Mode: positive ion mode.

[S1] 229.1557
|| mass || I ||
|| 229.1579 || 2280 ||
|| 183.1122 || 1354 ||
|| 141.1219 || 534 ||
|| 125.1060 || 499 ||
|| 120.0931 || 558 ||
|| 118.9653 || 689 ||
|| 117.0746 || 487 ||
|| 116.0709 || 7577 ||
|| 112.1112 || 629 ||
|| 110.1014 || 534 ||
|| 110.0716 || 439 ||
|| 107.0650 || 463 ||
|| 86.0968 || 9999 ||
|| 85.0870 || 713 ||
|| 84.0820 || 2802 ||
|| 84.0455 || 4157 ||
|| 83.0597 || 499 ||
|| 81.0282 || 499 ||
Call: Likely formula C11H20N2O3 ([M+H]+, ion C11H21N2O3+). Class: Carboxylic acids and derivatives. Estimated probability 0.91. RT = 2.3 min.
Chance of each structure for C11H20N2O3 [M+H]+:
- Leucylproline, CC(C)CC(N)C(=O)N1CCCC1C(=O)O 0.07
- H-Ile-Pro-OH, CCC(C)C(N)C(=O)N1CCCC1C(=O)O 0.04
- none of these 0.89
Peaks:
- 83.0597 = C4H7N2+
- 84.0455 = C4H6NO+
- 84.0820 = C5H10N+
- 86.0968 = C5H12N+
- 112.1112 = C7H14N+
- 116.0709 = C5H10NO2+
- 125.1060 = C7H13N2+
- 183.1122 = C9H15N2O2+

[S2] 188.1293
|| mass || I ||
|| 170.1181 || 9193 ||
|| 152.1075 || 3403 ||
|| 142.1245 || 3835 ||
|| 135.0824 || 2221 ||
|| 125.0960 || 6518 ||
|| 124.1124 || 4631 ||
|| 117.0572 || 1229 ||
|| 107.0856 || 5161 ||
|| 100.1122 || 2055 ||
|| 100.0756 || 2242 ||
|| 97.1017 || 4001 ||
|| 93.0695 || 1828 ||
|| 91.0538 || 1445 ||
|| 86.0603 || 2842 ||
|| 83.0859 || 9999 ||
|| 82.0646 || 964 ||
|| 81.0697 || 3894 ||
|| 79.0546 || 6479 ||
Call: The ion is C9H18NO3+. Class: Fatty Acyls. Estimated probability 1.00. RT = 2.4 min.
Peaks:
- 79.0546 = C6H7+
- 81.0697 = C6H9+
- 82.0646 = C5H8N+
- 83.0859 = C6H11+
- 86.0603 = C4H8NO+
- 91.0538 = C7H7+
- 93.0695 = C7H9+
- 97.1017 = C7H13+
- 100.0756 = C5H10NO+
- 100.1122 = C6H14N+
- 107.0856 = C8H11+
- 124.1124 = C8H14N+
- 125.0960 = C8H13O+
- 152.1075 = C9H14NO+
- 170.1181 = C9H16NO2+

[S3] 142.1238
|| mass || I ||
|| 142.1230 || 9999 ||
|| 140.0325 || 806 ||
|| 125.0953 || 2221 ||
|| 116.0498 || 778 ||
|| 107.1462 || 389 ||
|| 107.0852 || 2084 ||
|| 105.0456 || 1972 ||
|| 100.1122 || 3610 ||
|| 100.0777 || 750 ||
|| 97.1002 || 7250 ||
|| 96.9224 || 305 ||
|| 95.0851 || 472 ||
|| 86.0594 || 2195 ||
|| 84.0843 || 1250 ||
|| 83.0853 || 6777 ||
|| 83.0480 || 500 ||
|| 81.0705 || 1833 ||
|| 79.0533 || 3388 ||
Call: The ion is C8H16NO+. Estimated probability 1.00. RT = 2.5 min.
Peaks:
- 79.0533 = C6H7+
- 81.0705 = C6H9+
- 83.0480 = C5H7O+
- 83.0853 = C6H11+
- 86.0594 = C4H8NO+
- 95.0851 = C7H11+
- 97.1002 = C7H13+
- 100.1122 = C6H14N+
- 107.0852 = C8H11+
- 125.0953 = C8H13O+
- 142.1230 = C8H16NO+ (precursor)

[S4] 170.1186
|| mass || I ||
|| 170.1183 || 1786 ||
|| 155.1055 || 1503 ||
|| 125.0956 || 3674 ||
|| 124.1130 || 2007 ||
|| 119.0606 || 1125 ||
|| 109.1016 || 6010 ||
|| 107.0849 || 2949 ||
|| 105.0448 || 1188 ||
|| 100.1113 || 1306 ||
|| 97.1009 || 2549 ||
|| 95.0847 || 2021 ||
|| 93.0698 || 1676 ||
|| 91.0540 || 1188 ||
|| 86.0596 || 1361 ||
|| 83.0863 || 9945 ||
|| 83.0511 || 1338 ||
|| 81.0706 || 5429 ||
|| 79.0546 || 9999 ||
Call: The ion is C9H16NO2+. Estimated probability 1.00. May be an in-source fragment of S2. RT = 2.5 min.
Peaks:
- 79.0546 = C6H7+
- 81.0706 = C6H9+
- 83.0863 = C6H11+
- 86.0596 = C4H8NO+
- 91.0540 = C7H7+
- 93.0698 = C7H9+
- 95.0847 = C7H11+
- 97.1009 = C7H13+
- 100.1113 = C6H14N+
- 107.0849 = C8H11+
- 109.1016 = C8H13+
- 124.1130 = C8H14N+
- 125.0956 = C8H13O+
- 170.1183 = C9H16NO2+ (precursor)

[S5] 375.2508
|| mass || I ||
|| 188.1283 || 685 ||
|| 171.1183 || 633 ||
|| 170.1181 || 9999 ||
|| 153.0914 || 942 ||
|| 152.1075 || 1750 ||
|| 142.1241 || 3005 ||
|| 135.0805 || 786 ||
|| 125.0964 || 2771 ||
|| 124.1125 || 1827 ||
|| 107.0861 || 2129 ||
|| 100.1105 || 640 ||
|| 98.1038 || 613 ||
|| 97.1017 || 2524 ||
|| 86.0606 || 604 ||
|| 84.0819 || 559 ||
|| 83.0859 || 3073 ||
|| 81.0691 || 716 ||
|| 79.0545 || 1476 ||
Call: The ion is C18H35N2O6+. Estimated probability 0.98. RT = 2.5 min.
Peaks:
- 79.0545 = C6H7+
- 81.0691 = C6H9+
- 83.0859 = C6H11+
- 84.0819 = C5H10N+
- 86.0606 = C4H8NO+
- 97.1017 = C7H13+
- 107.0861 = C8H11+
- 124.1125 = C8H14N+
- 125.0964 = C8H13O+
- 135.0805 = C9H11O+
- 142.1241 = C8H16NO+
- 152.1075 = C9H14NO+
- 153.0914 = C9H13O2+
- 170.1181 = C9H16NO2+
- 171.1183 = C13H15+
- 188.1283 = C9H18NO3+

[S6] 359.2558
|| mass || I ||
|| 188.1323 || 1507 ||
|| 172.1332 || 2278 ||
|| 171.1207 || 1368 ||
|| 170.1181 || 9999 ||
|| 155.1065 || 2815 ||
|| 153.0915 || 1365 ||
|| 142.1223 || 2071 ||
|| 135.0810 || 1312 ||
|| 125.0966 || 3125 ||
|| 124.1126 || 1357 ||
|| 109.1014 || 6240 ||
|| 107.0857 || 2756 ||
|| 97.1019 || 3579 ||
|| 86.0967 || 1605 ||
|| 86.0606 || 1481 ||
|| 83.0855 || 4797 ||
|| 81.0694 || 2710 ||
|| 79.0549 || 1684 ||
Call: The ion is C18H35N2O5+. Another ion of the same compound would help confirm this. Estimated probability 0.91. RT = 2.5 min.
Peaks:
- 79.0549 = C6H7+
- 81.0694 = C6H9+
- 83.0855 = C6H11+
- 86.0606 = C4H8NO+
- 86.0967 = C5H12N+
- 97.1019 = C7H13+
- 107.0857 = C8H11+
- 109.1014 = C8H13+
- 124.1126 = C8H14N+
- 125.0966 = C8H13O+
- 135.0810 = C9H11O+
- 142.1223 = C8H16NO+
- 153.0915 = C9H13O2+
- 155.1065 = C9H15O2+
- 170.1181 = C9H16NO2+
- 172.1332 = C9H18NO2+

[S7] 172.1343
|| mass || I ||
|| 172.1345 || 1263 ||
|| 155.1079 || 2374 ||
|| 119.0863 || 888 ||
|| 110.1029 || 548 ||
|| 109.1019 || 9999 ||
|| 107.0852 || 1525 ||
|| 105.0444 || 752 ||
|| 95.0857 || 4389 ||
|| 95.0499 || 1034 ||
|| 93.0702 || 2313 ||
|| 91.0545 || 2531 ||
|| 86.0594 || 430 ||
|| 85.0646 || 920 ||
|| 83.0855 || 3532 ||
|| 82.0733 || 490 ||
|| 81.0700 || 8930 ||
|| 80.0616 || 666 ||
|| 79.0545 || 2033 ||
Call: Likely formula C9H14O2 ([M+NH4]+, ion C9H18NO2+). Estimated probability 0.95. RT = 2.5 min.
Peaks:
- 79.0545 = C6H7+
- 81.0700 = C6H9+
- 83.0855 = C6H11+
- 85.0646 = C5H9O+
- 91.0545 = C7H7+
- 93.0702 = C7H9+
- 95.0499 = C6H7O+
- 95.0857 = C7H11+
- 107.0852 = C8H11+
- 109.1019 = C8H13+
- 119.0863 = C9H11+
- 155.1079 = C9H15O2+
- 172.1345 = C9H18NO2+ (precursor)

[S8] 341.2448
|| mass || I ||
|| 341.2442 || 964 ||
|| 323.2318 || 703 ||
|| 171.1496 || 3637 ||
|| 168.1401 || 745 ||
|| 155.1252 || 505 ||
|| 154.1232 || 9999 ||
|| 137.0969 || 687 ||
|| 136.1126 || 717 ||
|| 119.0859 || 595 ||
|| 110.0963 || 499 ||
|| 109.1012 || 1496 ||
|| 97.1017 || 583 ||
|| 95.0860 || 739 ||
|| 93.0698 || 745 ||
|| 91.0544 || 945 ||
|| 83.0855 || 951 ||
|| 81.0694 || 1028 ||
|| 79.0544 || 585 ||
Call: Likely formula C18H32N2O4 ([M+H]+, ion C18H33N2O4+). Estimated probability 0.86. RT = 2.6 min.
Peaks:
- 79.0544 = C6H7+
- 81.0694 = C6H9+
- 83.0855 = C6H11+
- 91.0544 = C7H7+
- 93.0698 = C7H9+
- 95.0860 = C7H11+
- 97.1017 = C7H13+
- 109.1012 = C8H13+
- 110.0963 = C7H12N+
- 119.0859 = C9H11+
- 136.1126 = C9H14N+
- 137.0969 = C9H13O+
- 154.1232 = C9H16NO+
- 168.1401 = C10H18NO+
- 171.1496 = C9H19N2O+
- 323.2318 = C18H31N2O3+
- 341.2442 = C18H33N2O4+ (precursor)

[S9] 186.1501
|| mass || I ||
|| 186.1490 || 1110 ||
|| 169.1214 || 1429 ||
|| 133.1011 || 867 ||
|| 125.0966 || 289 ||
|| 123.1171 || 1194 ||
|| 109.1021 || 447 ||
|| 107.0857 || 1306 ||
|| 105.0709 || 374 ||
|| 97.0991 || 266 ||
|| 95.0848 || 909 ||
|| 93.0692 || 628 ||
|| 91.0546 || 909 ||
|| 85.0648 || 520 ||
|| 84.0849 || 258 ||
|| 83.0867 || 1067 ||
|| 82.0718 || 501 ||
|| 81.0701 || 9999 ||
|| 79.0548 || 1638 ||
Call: The ion is C10H20NO2+. Estimated probability 1.00. RT = 2.6 min.
Peaks:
- 79.0548 = C6H7+
- 81.0701 = C6H9+
- 83.0867 = C6H11+
- 85.0648 = C5H9O+
- 91.0546 = C7H7+
- 93.0692 = C7H9+
- 95.0848 = C7H11+
- 107.0857 = C8H11+
- 109.1021 = C8H13+
- 123.1171 = C9H15+
- 133.1011 = C10H13+
- 169.1214 = C10H17O2+
- 186.1490 = C10H20NO2+ (precursor)

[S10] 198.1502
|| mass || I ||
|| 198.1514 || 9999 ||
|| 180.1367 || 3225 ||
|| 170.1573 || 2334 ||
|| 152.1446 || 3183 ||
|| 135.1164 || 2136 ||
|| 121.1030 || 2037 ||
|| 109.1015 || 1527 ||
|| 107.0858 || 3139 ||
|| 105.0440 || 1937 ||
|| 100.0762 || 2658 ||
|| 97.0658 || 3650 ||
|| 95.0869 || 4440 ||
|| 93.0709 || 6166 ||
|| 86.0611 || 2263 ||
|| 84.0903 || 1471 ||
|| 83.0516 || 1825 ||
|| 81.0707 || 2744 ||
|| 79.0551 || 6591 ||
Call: Not annotated. RT = 2.6 min

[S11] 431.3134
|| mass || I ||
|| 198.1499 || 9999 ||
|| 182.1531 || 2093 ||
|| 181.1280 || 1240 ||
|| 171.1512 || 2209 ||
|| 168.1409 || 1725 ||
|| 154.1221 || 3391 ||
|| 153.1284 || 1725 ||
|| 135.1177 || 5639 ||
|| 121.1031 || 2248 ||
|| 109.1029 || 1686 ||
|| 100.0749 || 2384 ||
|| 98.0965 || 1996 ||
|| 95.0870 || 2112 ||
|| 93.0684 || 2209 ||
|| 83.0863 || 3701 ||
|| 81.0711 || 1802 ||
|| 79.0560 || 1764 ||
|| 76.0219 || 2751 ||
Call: The ion is C22H43N2O6+. Another ion of the same compound would help confirm this. Estimated probability 0.94. RT = 2.7 min.
Peaks:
- 81.0711 = C6H9+
- 83.0863 = C6H11+
- 95.0870 = C7H11+
- 98.0965 = C6H12N+
- 100.0749 = C5H10NO+
- 109.1029 = C8H13+
- 135.1177 = C10H15+
- 153.1284 = C10H17O+
- 154.1221 = C9H16NO+
- 182.1531 = C11H20NO+
- 198.1499 = C11H20NO2+

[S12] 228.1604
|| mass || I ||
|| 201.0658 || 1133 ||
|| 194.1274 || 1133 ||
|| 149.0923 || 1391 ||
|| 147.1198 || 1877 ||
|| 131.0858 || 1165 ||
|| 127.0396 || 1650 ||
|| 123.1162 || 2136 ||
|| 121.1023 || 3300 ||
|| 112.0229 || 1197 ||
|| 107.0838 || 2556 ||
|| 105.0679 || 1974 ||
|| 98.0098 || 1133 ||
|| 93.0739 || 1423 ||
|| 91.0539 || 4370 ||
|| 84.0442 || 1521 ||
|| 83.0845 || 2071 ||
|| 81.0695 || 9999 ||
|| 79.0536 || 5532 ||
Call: The ion is C12H22NO3+. Estimated probability 0.96. RT = 2.7 min.
Peaks:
- 79.0536 = C6H7+
- 81.0695 = C6H9+
- 83.0845 = C6H11+
- 84.0442 = C4H6NO+
- 91.0539 = C7H7+
- 121.1023 = C9H13+
- 123.1162 = C9H15+
- 127.0396 = C6H7O3+
- 131.0858 = C10H11+

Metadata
Species: Mus musculus
Acquired on: maXis
Study design: Mice were infected with Leishmania major in the footpad, and infected and uninfected footpad tissue was collected to profile host metabolite changes in cutaneous leishmaniasis. Tissue was extracted with aqueous and organic solvents and analysed by untargeted LC-MS/MS.
Run details: material: footpad tissue
Data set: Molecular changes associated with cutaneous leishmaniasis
